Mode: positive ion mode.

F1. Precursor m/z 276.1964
++++, >70% at m/z 234.1859 [C15H24NO+].
+++, 30-70% at m/z 276.1973 [precursor].
++, 10-30% at m/z 171.1203, 220.1345 [C13H18NO2+], 177.1274 [C12H17O+], 233.1906 [C16H25O+].
+, <10% at m/z 163.1126 [C11H15O+].
Composition C17H26NO2+; not identified further. Confidence 0.99. RT 0.1 min.

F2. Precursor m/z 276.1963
++++, >70% at m/z 234.1859 [C15H24NO+].
+++, 30-70% at m/z 276.1965 [precursor].
++, 10-30% at m/z 171.1205, 177.1282 [C12H17O+], 220.1337 [C13H18NO2+].
+, <10% at m/z 233.1913 [C16H25O+], 163.1129 [C11H15O+].
Composition C17H26NO2+; not identified further. Confidence 0.99. RT 1.0 min.

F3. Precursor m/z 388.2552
++++, >70% at m/z 133.0863 [C6H13O3+ from *CCOCCOCCO].
+++, 30-70% at m/z 177.1127 [C8H17O4+ from *CCOCCOCCOCCO].
++, 10-30% at m/z 371.2281 [C16H35O9+].
+, <10% at m/z 221.1388, 327.2024 [C14H31O8+ from *OCCOCCOCCOCCOCCOCCOCCO].
C16H34O9, seen as [M+NH4]+; assigned to Octaethylene glycol, OCCOCCOCCOCCOCCOCCOCCOCCO. Class: Organooxygen compounds. Confidence 0.92. RT 2.3 min.
Possible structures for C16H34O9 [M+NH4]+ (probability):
Octaethylene glycol, OCCOCCOCCOCCOCCOCCOCCOCCO (0.92)
not listed (0.08)

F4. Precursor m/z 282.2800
++++, >70% at m/z 282.2799 [precursor].
++, 10-30% at m/z 247.2430 [C18H31+], 265.2534 [C18H33O+].
+, <10% at m/z 114.0915 [C6H12NO+], 97.1013 [C7H13+], 111.1170 [C8H15+], 135.1171 [C10H15+], 109.1015 [C8H13+], 149.1330 [C11H17+], 128.1071 [C7H14NO+], 142.1232 [C8H16NO+], 95.0855 [C7H11+], 121.1014 [C9H13+], 100.0758 [C5H10NO+], 163.1484, 111.0809 [C7H11O+], 156.1390 [C9H18NO+], 177.1643, 125.1324 [C9H17+], 139.1119 [C9H15O+], 125.0961 [C8H13O+], 170.1551 [C10H20NO+], 123.1168 [C9H15+], 153.1272 [C10H17O+], 184.1704 [C11H22NO+], 97.0648 [C6H9O+], 137.1327 [C10H17+], 212.2013 [C13H26NO+], 107.0857 [C8H11+], 198.1855 [C12H24NO+], 165.1640 [C12H21+], 195.1757 [C13H23O+], 191.1798, 93.0703 [C7H9+], 167.1432 [C11H19O+], 226.2175 [C14H28NO+].
[M+H]+ of FA 18:1 amide, C18H35NO; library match, given at the level the spectrum supports. The chain is known only by its carbons and double bonds. (fatty acid amide). RT 1.5 min.

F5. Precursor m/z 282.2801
++++, >70% at m/z 282.2802 [precursor].
++, 10-30% at m/z 247.2429 [C18H31+], 265.2538 [C18H33O+].
+, <10% at m/z 97.1014 [C7H13+], 111.1171 [C8H15+], 114.0915 [C6H12NO+], 128.1075 [C7H14NO+], 135.1172 [C10H15+], 95.0859 [C7H11+], 109.1013 [C8H13+], 149.1326 [C11H17+], 163.1487, 142.1230 [C8H16NO+], 100.0759 [C5H10NO+], 111.0811 [C7H11O+], 123.1168 [C9H15+], 125.1330 [C9H17+], 121.1014 [C9H13+], 156.1389 [C9H18NO+], 212.2017 [C13H26NO+], 125.0964 [C8H13O+], 191.1800, 153.1278 [C10H17O+], 177.1650, 170.1543 [C10H20NO+], 139.1126 [C9H15O+], 226.2167 [C14H28NO+], 198.1863 [C12H24NO+], 181.1589 [C12H21O+], 97.0648 [C6H9O+], 137.1333 [C10H17+], 165.1650 [C12H21+], 184.1707 [C11H22NO+], 107.0860 [C8H11+], 151.1488 [C11H19+], 167.1437 [C11H19O+].
Lipid FA 18:1 amide (C18H35NO, [M+H]+), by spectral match. RT 2.0 min.

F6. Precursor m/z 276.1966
++++, >70% at m/z 234.1861 [C15H24NO+].
+++, 30-70% at m/z 276.1970 [precursor].
++, 10-30% at m/z 171.1203, 177.1282 [C12H17O+], 220.1340 [C13H18NO2+].
+, <10% at m/z 233.1913 [C16H25O+].
Composition C17H26NO2+; not identified further. Confidence 0.99. RT 1.5 min.

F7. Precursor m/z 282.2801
++++, >70% at m/z 282.2802 [precursor].
++, 10-30% at m/z 247.2429 [C18H31+], 265.2536 [C18H33O+].
+, <10% at m/z 97.1014 [C7H13+], 114.0916 [C6H12NO+], 128.1073 [C7H14NO+], 135.1172 [C10H15+], 111.1171 [C8H15+], 149.1330 [C11H17+], 95.0857 [C7H11+], 100.0760 [C5H10NO+], 142.1230 [C8H16NO+], 109.1016 [C8H13+], 111.0807 [C7H11O+], 121.1016 [C9H13+], 156.1395 [C9H18NO+], 139.1121 [C9H15O+], 163.1490, 153.1278 [C10H17O+], 123.1172 [C9H15+], 184.1701 [C11H22NO+], 198.1863 [C12H24NO+], 97.0648 [C6H9O+], 125.1328 [C9H17+], 177.1645, 212.2018 [C13H26NO+], 191.1803, 170.1550 [C10H20NO+], 226.2161, 167.1434 [C11H19O+], 165.1638 [C12H21+], 125.0961 [C8H13O+], 107.0855 [C8H11+], 151.1485 [C11H19+], 137.1326 [C10H17+], 205.1938.
Lipid FA 18:1 amide (C18H35NO, [M+H]+), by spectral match. RT 1.6 min.

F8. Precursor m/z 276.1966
++++, >70% at m/z 234.1859 [C15H24NO+].
+++, 30-70% at m/z 276.1966 [precursor].
++, 10-30% at m/z 171.1205, 233.1909 [C16H25O+], 177.1279 [C12H17O+], 220.1341 [C13H18NO2+].
+, <10% at m/z 163.1126 [C11H15O+].
Composition C17H26NO2+; not identified further. Confidence 0.99. RT 1.9 min.

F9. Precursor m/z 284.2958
++++, >70% at m/z 267.2699 [C18H35O+].
+++, 30-70% at m/z 266.2888.
++, 10-30% at m/z 185.2113.
+, <10% at m/z 231.2034, 212.2609, 221.2668, 179.1560, 135.0141, 228.1984, 155.0648, 241.1306.
Composition C18H38NO+; not identified further. Confidence 0.95. RT 2.0 min.

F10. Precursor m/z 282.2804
++++, >70% at m/z 282.2800 [precursor].
++, 10-30% at m/z 265.2534 [C18H33O+], 247.2428 [C18H31+].
+, <10% at m/z 97.1013 [C7H13+], 135.1172 [C10H15+], 149.1329 [C11H17+], 111.1171 [C8H15+], 95.0857 [C7H11+], 128.1071 [C7H14NO+], 114.0915 [C6H12NO+], 109.1015 [C8H13+], 111.0807 [C7H11O+], 142.1230 [C8H16NO+], 121.1015 [C9H13+], 125.0962 [C8H13O+], 177.1646, 170.1546 [C10H20NO+], 100.0758 [C5H10NO+], 139.1117 [C9H15O+], 123.1172 [C9H15+], 163.1488, 191.1798, 198.1858 [C12H24NO+], 156.1387 [C9H18NO+], 184.1699 [C11H22NO+], 125.1328 [C9H17+], 212.2021 [C13H26NO+], 153.1275 [C10H17O+], 97.0648 [C6H9O+], 165.1644 [C12H21+], 137.1326 [C10H17+], 151.1482 [C11H19+], 226.2169 [C14H28NO+], 107.0854 [C8H11+], 209.1906, 195.1747 [C13H23O+].
C18H35NO, seen as [M+H]+: FA 18:1 amide. RT 1.3 min.

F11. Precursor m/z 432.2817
++++, >70% at m/z 133.0863 [C6H13O3+ from *CCOCCOCCO].
++, 10-30% at m/z 177.1127 [C8H17O4+ from *CCOCCOCCOCCO], 415.2548 [C18H39O10+].
+, <10% at m/z 221.1391 [C10H21O5+ from *CCOCCOCCOCCOCCO].
C18H38O10, seen as [M+NH4]+; assigned to Nonaethylene glycol, OCCOCCOCCOCCOCCOCCOCCOCCOCCO. Confidence 0.92. RT 2.3 min.
Possible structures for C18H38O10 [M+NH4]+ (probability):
Nonaethylene glycol, OCCOCCOCCOCCOCCOCCOCCOCCOCCO (0.92)
not listed (0.08)

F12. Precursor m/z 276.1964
++++, >70% at m/z 234.1863 [C15H24NO+].
+++, 30-70% at m/z 276.1971 [precursor].
++, 10-30% at m/z 177.1280 [C12H17O+], 171.1209, 233.1908 [C16H25O+].
+, <10% at m/z 220.1334 [C13H18NO2+], 218.1582.
Composition C17H26NO2+; not identified further. Confidence 0.99. RT 1.7 min.

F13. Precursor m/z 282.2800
++++, >70% at m/z 282.2801 [precursor].
++, 10-30% at m/z 247.2428 [C18H31+], 265.2537 [C18H33O+].
+, <10% at m/z 111.1171 [C8H15+], 97.1014 [C7H13+], 114.0917 [C6H12NO+], 128.1076 [C7H14NO+], 149.1328 [C11H17+], 135.1174 [C10H15+], 95.0859 [C7H11+], 142.1230 [C8H16NO+], 163.1486, 100.0759 [C5H10NO+], 109.1013 [C8H13+], 125.0966 [C8H13O+], 121.1014 [C9H13+], 156.1386 [C9H18NO+], 184.1699 [C11H22NO+], 139.1125 [C9H15O+], 170.1546 [C10H20NO+], 111.0809 [C7H11O+], 123.1174 [C9H15+], 198.1875, 191.1785, 165.1647 [C12H21+], 212.2018 [C13H26NO+], 153.1283 [C10H17O+], 151.1487 [C11H19+], 177.1643, 97.0651 [C6H9O+], 107.0860 [C8H11+], 167.1441 [C11H19O+], 125.1327 [C9H17+], 137.1326 [C10H17+], 205.1968, 209.1915.
[M+H]+ of FA 18:1 amide, C18H35NO; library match, given at the level the spectrum supports. Compound class: fatty acid amide. RT 0.9 min.

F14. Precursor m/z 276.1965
++++, >70% at m/z 234.1861 [C15H24NO+].
+++, 30-70% at m/z 276.1968 [precursor].
++, 10-30% at m/z 233.1903 [C16H25O+], 171.1203, 177.1276 [C12H17O+], 220.1343 [C13H18NO2+].
Composition C17H26NO2+; not identified further. Confidence 0.99. RT 0.6 min.

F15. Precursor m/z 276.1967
++++, >70% at m/z 234.1858 [C15H24NO+].
+++, 30-70% at m/z 276.1973 [precursor].
++, 10-30% at m/z 171.1205, 220.1346 [C13H18NO2+], 177.1277 [C12H17O+], 233.1900 [C16H25O+].
+, <10% at m/z 163.1112.
Composition C17H26NO2+; not identified further. Confidence 0.99. RT 0.3 min.

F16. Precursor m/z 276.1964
++++, >70% at m/z 234.1860 [C15H24NO+].
+++, 30-70% at m/z 276.1965 [precursor].
++, 10-30% at m/z 171.1208, 220.1342 [C13H18NO2+], 177.1278 [C12H17O+], 233.1906 [C16H25O+].
+, <10% at m/z 163.1123 [C11H15O+], 218.1569, 91.0540 [C7H7+].
Composition C17H26NO2+; not identified further. Confidence 0.99. RT 2.1 min.

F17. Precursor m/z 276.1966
++++, >70% at m/z 234.1862 [C15H24NO+].
+++, 30-70% at m/z 276.1974 [precursor].
++, 10-30% at m/z 171.1207, 220.1337 [C13H18NO2+], 233.1905 [C16H25O+].
+, <10% at m/z 177.1279 [C12H17O+].
Composition C17H26NO2+; not identified further. Confidence 0.99. RT 1.3 min.

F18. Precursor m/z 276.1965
++++, >70% at m/z 234.1858 [C15H24NO+].
+++, 30-70% at m/z 276.1966 [precursor].
++, 10-30% at m/z 177.1280 [C12H17O+], 171.1211, 233.1909 [C16H25O+], 220.1337 [C13H18NO2+].
+, <10% at m/z 163.1123 [C11H15O+], 133.1039.
Composition C17H26NO2+; not identified further. Confidence 0.99. RT 0.4 min.

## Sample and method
Species: Homo sapiens
MS platform: LTQ Orbitrap Velos
Study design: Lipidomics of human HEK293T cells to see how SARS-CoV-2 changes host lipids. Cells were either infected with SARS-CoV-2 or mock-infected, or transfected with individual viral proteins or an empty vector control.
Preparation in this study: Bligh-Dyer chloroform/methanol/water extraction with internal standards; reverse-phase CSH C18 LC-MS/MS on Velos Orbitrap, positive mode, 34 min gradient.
Strain: HEK293T-ACE2
Treatment: mock infection
Material: cells
Project: A global lipid map reveals host dependency factors conserved across SARS-CoV-2 variants
